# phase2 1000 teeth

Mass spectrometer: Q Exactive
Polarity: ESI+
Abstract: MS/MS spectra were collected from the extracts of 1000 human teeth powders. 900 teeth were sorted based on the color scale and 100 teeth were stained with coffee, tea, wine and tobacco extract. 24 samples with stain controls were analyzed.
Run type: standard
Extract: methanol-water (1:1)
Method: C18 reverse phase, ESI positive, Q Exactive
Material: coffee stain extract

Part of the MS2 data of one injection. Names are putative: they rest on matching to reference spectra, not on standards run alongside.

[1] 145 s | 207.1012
strong (>30%): 161.0957 [C11H13O+ (loss of CH2O2)] 189.0903 [C12H13O2+ (loss of H2O)] 207.1006 [precursor]
medium (5-30%): 105.0696 [C8H9+] 109.0645 [C7H9O+ (loss of C5H6O2)] 119.0853 [C9H11+ (loss of C3H4O3)] 123.0801 [C8H11O+ (loss of C4H4O2)] 127.0751 [C7H11O2+ (loss of C5H4O)] 133.1008 [C10H13+ (loss of C2H2O3)] 137.0595 [C8H9O2+ (loss of C4H6O)] 143.0853 [C11H11+ (loss of CH2O2 + H2O)] 147.0802 [C10H11O+ (loss of C2H4O2)] 151.0751 [C9H11O2+ (loss of C3H4O)] 161.0597 [C10H9O2+ (loss of C2H6O)] 189.0549
weak (<5%): 81.0698 [C6H9+] 91.0540 [C7H7+] 95.0125 141.0542 [C7H9O3+ (loss of C5H6)] 145.1008 [C11H13+ (loss of CH2O3)] 151.1115 [C10H15O+ (loss of C2O2)] 179.1046
-> The ion is C12H15O3+. Confidence 1.00.

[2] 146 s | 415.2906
strong (>30%): 86.0964 [C5H12N+]
medium (5-30%): 143.1176 [C7H15N2O+] 157.1333 [C8H17N2O+] 171.1125 [C8H15N2O2+] 185.1281 [C9H17N2O2+] 245.1854 [C12H25N2O3+] 284.1959 [C14H26N3O3+]
weak (<5%): 81.0335 [C5H5O+] 116.0702 120.0806 132.1017 137.0596 185.1640 199.1800 239.1747 [C13H23N2O2+] 397.1840
-> C20H39N4O5+; most likely C20H38N4O5 as [M+H]+. No structure assigned. Confidence 0.96.

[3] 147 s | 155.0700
strong (>30%): 155.0700 [precursor]
medium (5-30%): 79.0543 [C6H7+ (loss of C2H4O3)] 81.0699 [C6H9+ (loss of C2H2O3)] 83.0491 [C5H7O+ (loss of C3H4O2)] 109.0645 [C7H9O+ (loss of CH2O2)] 113.9635 137.0595 [C8H9O2+ (loss of H2O)] 137.0707
weak (<5%): 85.0395 90.9475 95.0489 [C6H7O+ (loss of C2H4O2)] 107.0601 109.0283 [C6H5O2+ (loss of C2H6O)] 109.1008 111.0437 [C6H7O2+ (loss of C2H4O)] 113.0593 [C6H9O2+ (loss of C2H2O)] 119.0602 125.0593 [C7H9O2+ (loss of CH2O)] 127.0751 [C7H11O2+ (loss of CO)] 127.0863 131.9741 137.0955
-> The ion is C8H11O3+. Confidence 1.00.
Candidates for C8H10O3 [M+H]+, with the chance of each: hexahydrophthalic anhydride, O=C1OC(=O)C2CCCCC12: 0.30; something else: 0.70

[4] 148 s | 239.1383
strong (>30%): 111.0551 [C5H7N2O+] 153.1020 [C8H13N2O+ (loss of C4H6O2)] 193.1332 [C11H17N2O+ (loss of CH2O2)] 239.1389 [precursor]
medium (5-30%): 87.0439 [C4H7O2+] 151.0387 [C8H7O3+ (loss of C4H12N2)] 151.0861 [C8H11N2O+ (loss of C4H8O2)] 165.1384 [C10H17N2+ (loss of C2H2O3)] 193.0977 [C10H13N2O2+ (loss of C2H6O)] 221.0805 221.1063 221.1284 [C12H17N2O2+ (loss of H2O)] 221.1634
weak (<5%): 98.0599 137.0706 [C7H9N2O+] 140.0341 [C6H6NO3+ (loss of C6H13N)] 144.0805 [C10H10N+ (loss of C2H9NO3)] 155.0338 179.1183 193.0496 194.1172 197.0917 [C9H13N2O3+ (loss of C3H6)]
-> C12H19N2O3+; most likely C12H18N2O3 as [M+H]+. No structure assigned. Confidence 0.84.

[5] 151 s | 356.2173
strong (>30%): 86.0963 [C5H12N+] 132.1015 [C6H14NO2+] 197.1279 [C10H17N2O2+]
medium (5-30%): 84.0443 [C4H6NO+] 129.0654 [C5H9N2O2+]
weak (<5%): 169.1330 225.1227
-> The ion is C17H30N3O5+. Confidence 1.00.

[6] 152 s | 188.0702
strong (>30%): 95.0488 [C6H7O+ (loss of C5H3NO)] 146.0596 [C9H8NO+ (loss of C2H2O)] 160.0752 [C10H10NO+ (loss of CO)]
medium (5-30%): 115.0538 [C9H7+ (loss of C2H3NO2)] 117.0569 118.0647 [C8H8N+ (loss of C3H2O2)] 132.0803 [C9H10N+ (loss of C2O2)] 142.0647 [C10H8N+ (loss of CH2O2)] 170.0595 [C11H8NO+ (loss of H2O)] 188.0700 [precursor]
weak (<5%): 81.0334 94.0285 [C5H4NO+ (loss of C6H6O)] 121.0280 159.0674
-> The ion is C11H10NO2+. Confidence 1.00.

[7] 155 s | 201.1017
strong (>30%): 123.0550 [C6H7N2O+ (loss of C6H6)] 201.1019 [precursor]
medium (5-30%): 95.0602 [C5H7N2+] 155.1264 156.0806 [C11H10N+ (loss of CH3NO)] 184.0754 [C12H10NO+ (loss of NH3)]
-> C12H13N2O+; most likely C12H12N2O as [M+H]+. No structure assigned. Confidence 0.97.
Candidates for C12H12N2O [M+H]+, with the chance of each: 3-benzyl-5-methyl-1H-pyrazin-2-one, Cc1c[nH]c(=O)c(Cc2ccccc2)n1: 0.19; Cc1cnc(Cc2ccccc2)c(=O)[nH]1 (in silico): 0.04; something else: 0.77

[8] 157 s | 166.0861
strong (>30%): 148.0754 [C9H10NO+ (loss of H2O)] 166.0860 [precursor]
medium (5-30%): 120.0806 [C8H10N+ (loss of CH2O2)] 133.0520 [C8H7NO+•]
weak (<5%): 96.0442 124.0391 138.0547 146.0598
-> The ion is C9H12NO2+. Confidence 1.00.

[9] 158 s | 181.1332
strong (>30%): 181.1331 [precursor]
medium (5-30%): 139.0863 [C7H11N2O+ (loss of C3H6)] 152.0942 [C8H12N2O+•]
weak (<5%): 97.0758 [C5H9N2+ (loss of C5H8O)] 111.0915 [C6H11N2+ (loss of C4H6O)] 113.0595 125.0707 [C6H9N2O+ (loss of C4H8)] 137.0706 [C7H9N2O+ (loss of C3H8)] 138.0785 [C7H10N2O+•] 151.0862 153.1017 [C8H13N2O+ (loss of C2H4)] 153.1384 163.0388 163.0746 166.1098
-> C10H17N2O+; most likely C10H16N2O as [M+H]+. No structure assigned. Confidence 0.95.
Candidates for C10H16N2O [M+H]+, with the chance of each: 5-sec-Butyl-3-methoxy-2-methylpyrazine, CCC(C)c1cnc(C)c(OC)n1: 0.17; CCc1ncc(C(C)CC)[nH]c1=O (in silico): 0.11; CCC(C)c1nc(C)cnc1OC: 0.06; CCc1cnc(C(C)CC)c(=O)[nH]1 (in silico): 0.03; something else: 0.63

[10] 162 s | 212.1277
strong (>30%): 166.1224 [C10H16NO+ (loss of CH2O2)]
medium (5-30%): 138.1274 [C9H16N+ (loss of C2H2O3)] 212.1271 [precursor]
weak (<5%): 86.0964 [C5H12N+] 87.0995 98.0600 106.0366 112.0752 124.0755 128.0702 150.0629 152.1068 166.0848 184.1118 194.1170
-> C11H18NO3+; most likely C11H17NO3 as [M+H]+. No structure assigned. Confidence 0.94.

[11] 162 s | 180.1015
strong (>30%): 162.0911 [C10H12NO+ (loss of H2O)] 180.1016 [precursor]
medium (5-30%): 95.0490 [C6H7O+ (loss of C4H7NO)] 98.0599 [C5H8NO+ (loss of C5H6O)] 133.0519 [C8H7NO+•]
weak (<5%): 108.0443 [C6H6NO+ (loss of C4H8O)] 112.0755 120.0807 124.0753 126.0547 [C6H8NO2+ (loss of C4H6)] 134.0598 [C8H8NO+ (loss of C2H6O)] 134.0962 [C9H12N+ (loss of CH2O2)] 138.0547 [C7H8NO2+ (loss of C3H6)] 138.0910 [C8H12NO+ (loss of C2H2O)] 147.0675 [C9H9NO+•] 152.0703 [C8H10NO2+ (loss of C2H4)] 152.1064 [C9H14NO+ (loss of CO)] 162.0374
-> C10H14NO2+; most likely C10H13NO2 as [M+H]+. No structure assigned. Confidence 0.86.

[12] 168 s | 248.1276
strong (>30%): 177.0543 [C10H9O3+ (loss of C4H9N)] 248.1274 [precursor]
medium (5-30%): 98.0599 [C5H8NO+] 145.0281 [C9H5O2+] 163.0387 [C9H7O3+ (loss of C5H11N)] 230.1169 [C14H16NO2+ (loss of H2O)]
weak (<5%): 86.0963 117.0331
-> The ion is C14H18NO3+. Confidence 1.00.

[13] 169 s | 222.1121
strong (>30%): 82.0652 [C5H8N+] 110.0599 [C6H8NO+] 138.0548 [C7H8NO2+ (loss of C5H8O)] 148.1118 [C10H14N+ (loss of C2H2O3)] 162.0909 [C10H12NO+ (loss of C2H4O2)] 194.1169 [C11H16NO2+ (loss of CO)] 204.1008 [C12H14NO2+ (loss of H2O)] 222.1119 [precursor]
medium (5-30%): 81.0336 [C5H5O+] 94.0650 [C6H8N+] 95.0490 [C6H7O+] 109.0283 [C6H5O2+] 113.0595 [C6H9O2+] 120.0807 [C8H10N+] 134.0959 [C9H12N+ (loss of C3H4O3)] 148.0752 [C9H10NO+ (loss of C3H6O2)] 149.0709 176.1048 177.1384 180.1014 [C10H14NO2+ (loss of C2H2O)]
weak (<5%): 164.0700 [C9H10NO2+ (loss of C3H6O)] 207.0350
-> C12H16NO3+; most likely C12H15NO3 as [M+H]+. No structure assigned. Confidence 0.77.
Candidates for C12H15NO3 [M+H]+, with the chance of each: CCC(C)C1C(=O)OCc2ccc(C=O)n21: 0.42; Cc1ccc(C=O)n1C1C(=O)OC(C)C1C (in silico): 0.03; something else: 0.55

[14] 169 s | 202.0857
strong (>30%): 95.0490 [C6H7O+] 160.0756 [C10H10NO+ (loss of C2H2O)] 202.0859 [precursor]
medium (5-30%): 159.0677 174.0912 [C11H12NO+ (loss of CO)] 184.0754 [C12H10NO+ (loss of H2O)]
weak (<5%): 108.0442 [C6H6NO+ (loss of C6H6O)] 131.0727 132.0806 [C9H10N+ (loss of C3H2O2)] 146.0963 156.0807 184.1330
-> The ion is C12H12NO2+. Confidence 0.99.

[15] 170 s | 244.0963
strong (>30%): 107.0490 [C7H7O+] 138.0548 [C7H8NO2+] 244.0958 [precursor]
medium (5-30%): 120.0442 [C7H6NO+] 174.0911 [C11H12NO+ (loss of C3H2O2)] 201.0779 226.0860 [C14H12NO2+ (loss of H2O)]
weak (<5%): 81.0335 150.0549 180.0803 194.0810 198.0903 202.0845 208.0752 216.1014
-> C14H14NO3+; most likely C14H13NO3 as [M+H]+. No structure assigned. Confidence 0.98.

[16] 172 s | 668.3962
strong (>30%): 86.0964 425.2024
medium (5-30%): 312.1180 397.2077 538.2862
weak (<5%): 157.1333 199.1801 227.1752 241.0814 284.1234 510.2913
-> Unassigned.

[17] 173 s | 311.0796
strong (>30%): 108.0442 [C6H6NO+] 156.0111 [C6H6NO2S+ (piece *S(=O)(=O)c1ccc(N)cc1)] 156.0765 [C6H10N3O2+ (piece *Nc1cc(OC)nc(OC)n1)] 311.0797 [precursor]
medium (5-30%): 155.0686 218.0227 [C6H8N3O4S+ (piece *S(=O)(=O)Nc1cc(OC)nc(OC)n1)] 245.1028 [C12H13N4O2+ (loss of H2O2S)]
weak (<5%): 92.0493 [C6H6N+ (piece *c1ccc(N)cc1)] 110.0598 [C6H8NO+] 127.0499 [C5H7N2O2+] 152.0703 152.1068 154.0609 [C6H8N3O2+ (piece *Nc1cc(OC)nc(OC)n1)] 166.1226 173.0581 194.1170 230.0793 236.0328 293.1635
-> Putatively Sulfadimethoxine (C12H14N4O4S, [M+H]+): COc1cc(NS(=O)(=O)c2ccc(N)cc2)nc(OC)n1

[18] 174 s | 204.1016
strong (>30%): 204.1015 [precursor]
medium (5-30%): 161.0833 [C10H11NO+•] 162.0548 [C9H8NO2+ (loss of C3H6)] 162.0910 [C10H12NO+ (loss of C2H2O)] 176.1065 [C11H14NO+ (loss of CO)]
weak (<5%): 81.0336 120.0806 [C8H10N+ (loss of C4H4O2)] 134.0600 [C8H8NO+ (loss of C4H6O)] 134.0961 [C9H12N+ (loss of C3H2O2)] 146.0596 147.0676 148.0390 [C8H6NO2+ (loss of C4H8)] 148.0750 [C9H10NO+ (loss of C3H4O)] 148.1119 [C10H14N+ (loss of C2O2)] 149.0466 150.0547 [C8H8NO2+ (loss of C4H6)] 158.0600 158.0961 160.0751 [C10H10NO+ (loss of C2H4O)] 176.0703 [C10H10NO2+ (loss of C2H4)] 186.0909 [C12H12NO+ (loss of H2O)] 189.0777
-> The ion is C12H14NO2+. Confidence 0.97.

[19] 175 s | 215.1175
strong (>30%): 105.0697 [C8H9+] 111.0551 [C5H7N2O+] 137.0707 [C7H9N2O+ (loss of C6H6)] 215.1177 [precursor]
medium (5-30%): 109.0758 [C6H9N2+] 121.0758 [C7H9N2+ (loss of C6H6O)]
weak (<5%): 83.0604 200.0941
-> The ion is C13H15N2O+. Confidence 0.99.

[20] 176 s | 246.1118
strong (>30%): 200.1066 [C13H14NO+ (loss of CH2O2)] 246.1118 [precursor]
medium (5-30%): 81.0335 [C5H5O+] 86.0964 91.0540 [C7H7+] 121.0757 122.0792 131.0490 [C9H7O+] 172.1118 [C12H14N+ (loss of C2H2O3)] 186.0908 [C12H12NO+ (loss of C2H4O2)] 204.1015 [C12H14NO2+ (loss of C2H2O)] 228.1015 [C14H14NO2+ (loss of H2O)]
weak (<5%): 132.1017 176.0702 [C10H10NO2+ (loss of C4H6O)] 200.0697 216.0846 218.0807 218.1169 228.1362 231.1081
-> The ion is C14H16NO3+. Confidence 0.99.

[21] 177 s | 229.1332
strong (>30%): 229.1333 [precursor]
medium (5-30%): 86.0964 [C5H12N+] 107.0490 [C7H7O+] 122.0836 [C7H10N2+•] 123.0915 [C7H11N2+] 183.0798 [C13H11O+ (loss of CH6N2)] 211.0733 214.0612
weak (<5%): 81.0335 [C5H5O+] 85.0647 [C5H9O+] 91.0542 [C7H7+] 127.0388 135.0916 [C8H11N2+ (loss of C6H6O)] 147.1167 [C11H15+ (loss of C3H2N2O)] 184.1329 187.0734 193.1224 201.0664 201.0895 201.1037 211.1227 [C14H15N2+ (loss of H2O)] 211.1518
-> C14H17N2O+; most likely C14H16N2O as [M+H]+. No structure assigned. Confidence 0.90.

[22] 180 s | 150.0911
strong (>30%): 132.0806 [C9H10N+ (loss of H2O)] 150.0912 [precursor]
medium (5-30%): 108.0806 [C7H10N+ (loss of C2H2O)] 122.0963 [C8H12N+ (loss of CO)]
weak (<5%): 80.0496 [C5H6N+ (loss of C4H6O)] 91.0540 94.0650 [C6H8N+ (loss of C3H4O)] 96.0444 [C5H6NO+ (loss of C4H6)] 105.0698 [C8H9+ (loss of CH3NO)] 106.0651 107.0726 108.0443 [C6H6NO+ (loss of C3H6)] 117.0570 122.0598 [C7H8NO+ (loss of C2H4)] 132.0526
-> The ion is C9H12NO+. Confidence 1.00.

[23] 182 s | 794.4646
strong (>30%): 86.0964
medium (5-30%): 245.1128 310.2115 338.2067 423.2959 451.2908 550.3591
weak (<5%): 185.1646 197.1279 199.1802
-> No confident match or formula.

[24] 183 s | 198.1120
strong (>30%): 84.0444 [C4H6NO+] 86.0600 [C4H8NO+] 86.0964 [C5H12N+] 114.0548 [C5H8NO2+ (loss of C5H8O)] 152.1068 [C9H14NO+ (loss of CH2O2)] 170.1174 [C9H16NO2+ (loss of CO)] 198.1123 [precursor]
medium (5-30%): 85.0284 [C4H5O2+] 96.0443 [C5H6NO+] 98.0600 [C5H8NO+] 102.0547 [C4H8NO2+ (loss of C6H8O)] 110.0598 [C6H8NO+ (loss of C4H8O2)] 124.0754 [C7H10NO+ (loss of C3H6O2)] 124.1118 [C8H14N+ (loss of C2H2O3)] 139.0696 141.0744 142.0497 [C6H8NO3+ (loss of C4H8)] 180.1020 [C10H14NO2+ (loss of H2O)]
weak (<5%): 95.0491 112.0756 152.0705 [C8H10NO2+ (loss of C2H6O)] 170.0954
-> The ion is C10H16NO3+. Confidence 1.00.

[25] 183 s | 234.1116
strong (>30%): 138.0547 [C7H8NO2+ (loss of C6H8O)] 192.1016 [C11H14NO2+ (loss of C2H2O)] 216.0656 234.1115 [precursor]
medium (5-30%): 81.0335 [C5H5O+] 82.0652 [C5H8N+] 109.0283 [C6H5O2+] 109.0646 [C7H9O+] 110.0596 [C6H8NO+] 152.0164 160.0751 [C10H10NO+ (loss of C3H6O2)] 164.0702 [C9H10NO2+ (loss of C4H6O)] 166.0496 [C8H8NO3+ (loss of C5H8)] 174.0908 [C11H12NO+ (loss of C2H4O2)] 176.1065 [C11H14NO+ (loss of C2H2O2)] 188.0700 [C11H10NO2+ (loss of C2H6O)] 188.1063 [C12H14NO+ (loss of CH2O2)] 192.0648 [C10H10NO3+ (loss of C3H6)] 206.1169 [C12H16NO2+ (loss of CO)] 216.1014 [C13H14NO2+ (loss of H2O)] 217.0855 [C13H13O3+ (loss of NH3)] 220.0602
-> The ion is C13H16NO3+. Confidence 0.99.
